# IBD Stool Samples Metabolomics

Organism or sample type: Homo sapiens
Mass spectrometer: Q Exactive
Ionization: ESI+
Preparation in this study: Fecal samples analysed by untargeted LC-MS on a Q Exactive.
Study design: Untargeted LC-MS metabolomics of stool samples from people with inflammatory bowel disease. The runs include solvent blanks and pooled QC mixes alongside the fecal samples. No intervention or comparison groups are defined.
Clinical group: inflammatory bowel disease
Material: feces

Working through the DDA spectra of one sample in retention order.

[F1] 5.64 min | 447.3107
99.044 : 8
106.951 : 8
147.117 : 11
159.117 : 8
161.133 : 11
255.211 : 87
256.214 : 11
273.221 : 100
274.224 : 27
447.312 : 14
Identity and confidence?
C27H43O5+; most likely C27H42O5 as [M+H]+. No structure assigned. (p = 0.95).
Structure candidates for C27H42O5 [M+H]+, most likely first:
  CC1COC2(OC3CC4C5CCC6CC(O)CCC6(C)C5CCC4(C)C3C2C)C(O)C1=O 30%
  CC1C2C(CC3C4CCC5CC(O)CCC5(C)C4CCC32C)OC12CCC(C(=O)O)CO2 (in silico) 4%
  not listed 66%
Peaks:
  447.312 precursor
  273.221 C19H29O+
  255.211 C19H27+
  161.133 C12H17+
  159.117 C12H15+
  147.117 C11H15+
  99.044 C5H7O2+

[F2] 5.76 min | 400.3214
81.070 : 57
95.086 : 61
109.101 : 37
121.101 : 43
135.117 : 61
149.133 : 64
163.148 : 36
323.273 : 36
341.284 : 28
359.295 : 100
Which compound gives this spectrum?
Ion formula C26H42NO2+; adduct and structure open. (p = 0.97).
Peaks:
  359.295 C24H39O2+ (C2H3N lost)
  341.284 C24H37O+ (C2H5NO lost)
  323.273 C24H35+ (C2H7NO2 lost)
  163.148 C12H19+
  149.133 C11H17+
  135.117 C10H15+
  121.101 C9H13+
  109.101 C8H13+
  95.086 C7H11+
  81.070 C6H9+

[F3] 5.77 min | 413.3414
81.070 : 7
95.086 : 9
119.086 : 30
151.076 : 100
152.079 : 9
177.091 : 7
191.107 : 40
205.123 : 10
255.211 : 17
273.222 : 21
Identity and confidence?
Ion formula C28H45O2+; adduct and structure open. (p = 1.00).
Peaks:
  273.222 C19H29O+
  255.211 C19H27+
  205.123 C13H17O2+
  191.107 C12H15O2+
  177.091 C11H13O2+
  151.076 C9H11O2+
  119.086 C9H11+
  95.086 C7H11+
  81.070 C6H9+

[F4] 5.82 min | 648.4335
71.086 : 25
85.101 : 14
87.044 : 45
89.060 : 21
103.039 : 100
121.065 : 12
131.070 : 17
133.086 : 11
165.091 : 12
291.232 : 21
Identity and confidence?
C33H62NO11+; most likely C33H58O11 as [M+NH4]+. No structure assigned. (p = 0.96).
Structure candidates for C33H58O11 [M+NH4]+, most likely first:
  CCCCCCCCCc1ccc(OCCOCCOCCOCCOCCOCCOCCOCCOCC(=O)O)cc1 (in silico) 11%
  CCC(C)CCC(CC)c1ccc(OCCOCCOCCOCCOCCOCCOCCOCCOCC(=O)O)cc1 5%
  not listed 84%
Peaks:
  291.232 C19H31O2+
  165.091 C10H13O2+
  133.086 C6H13O3+
  131.070 C6H11O3+
  121.065 C8H9O+
  103.039 C4H7O3+
  89.060 C4H9O2+
  87.044 C4H7O2+
  85.101 C6H13+
  71.086 C5H11+

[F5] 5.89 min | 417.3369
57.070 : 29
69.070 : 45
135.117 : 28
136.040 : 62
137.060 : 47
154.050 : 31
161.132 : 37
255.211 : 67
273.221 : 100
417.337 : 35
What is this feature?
Tigogenin, CC1CCC2(OC1)OC1CC3C4CCC5CC(O)CCC5(C)C4CCC3(C)C1C2C or a close isomer (C27H44O3, [M+H]+). (p = 0.93).
Structure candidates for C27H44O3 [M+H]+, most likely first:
  Tigogenin, CC1CCC2(OC1)OC1CC3C4CCC5CC(O)CCC5(C)C4CCC3(C)C1C2C 48%
  CC1CCC2(OC1)OC1CC3C4CCC5CCC(O)CC5(C)C4CCC3(C)C1C2C 11%
  CC1=C(CCC(C)CO)OC2CC3C4CCC5CC(O)CCC5(C)C4CCC3(C)C12 7%
  CC1COC2(CC3C(CC4C5CCC6CC(O)CCC6(C)C5CCC34C)O2)C(C)C1 6%
  CC1CCC2(OC1)OC1CC3C4CCC5CCCCC5(C)C4CC(O)C3(C)C1C2C 5%
  not listed 23%
Peaks:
  417.337 precursor
  273.221 C19H29O+
  255.211 C19H27+
  161.132 C12H17+
  137.060 C8H9O2+
  135.117 C10H15+
  69.070 C5H9+
  57.070 C4H9+

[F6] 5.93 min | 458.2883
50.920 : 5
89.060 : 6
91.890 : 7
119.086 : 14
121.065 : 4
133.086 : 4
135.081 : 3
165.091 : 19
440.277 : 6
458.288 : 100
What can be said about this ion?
C25H41NNaO5+; most likely C25H41NO5 as [M+Na]+. No structure assigned. Likely class: Benzene and substituted derivatives. Another ion of the same compound would help confirm this. (p = 0.93).
Peaks:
  458.288 precursor
  440.277 C25H39NNaO4+ (H2O lost)
  165.091 C10H13O2+
  135.081 C9H11O+
  121.065 C8H9O+
  119.086 C9H11+

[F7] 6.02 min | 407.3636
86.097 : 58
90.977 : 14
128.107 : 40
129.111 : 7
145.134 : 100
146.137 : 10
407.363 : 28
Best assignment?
C25H47N2O2+; most likely C25H46N2O2 as [M+H]+. No structure assigned. (p = 0.94).
Peaks:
  407.363 precursor
  145.134 C7H17N2O+
  128.107 C7H14NO+
  86.097 C5H12N+

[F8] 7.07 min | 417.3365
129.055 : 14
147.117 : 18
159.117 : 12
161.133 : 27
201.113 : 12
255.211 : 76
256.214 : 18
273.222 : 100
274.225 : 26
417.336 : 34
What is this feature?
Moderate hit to Tigogenin, CC1CCC2(OC1)OC1CC3C4CCC5CC(O)CCC5(C)C4CCC3(C)C1C2C; C27H44O3 as [M+H]+. The formula is firmer than the structure.
Peaks:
  417.336 precursor
  273.222 C19H29O+
  255.211 C19H27+
  161.133 C12H17+
  159.117 C12H15+
  147.117 C11H15+

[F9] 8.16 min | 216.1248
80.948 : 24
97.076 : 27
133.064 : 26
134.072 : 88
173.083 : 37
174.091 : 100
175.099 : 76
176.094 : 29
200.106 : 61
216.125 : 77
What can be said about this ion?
Tentative composition C11H14N5+. Another ion of the same compound would help confirm this. (p = 0.80).
Peaks:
  216.125 precursor
  200.106 C11H12N4+•
  175.099 C9H11N4+ (C2H3N lost)
  174.091 C9H10N4+•
  173.083 C9H9N4+ (C2H5N lost)
  134.072 C7H8N3+ (C4H6N2 lost)
  133.064 C7H7N3+•
  97.076 C5H9N2+
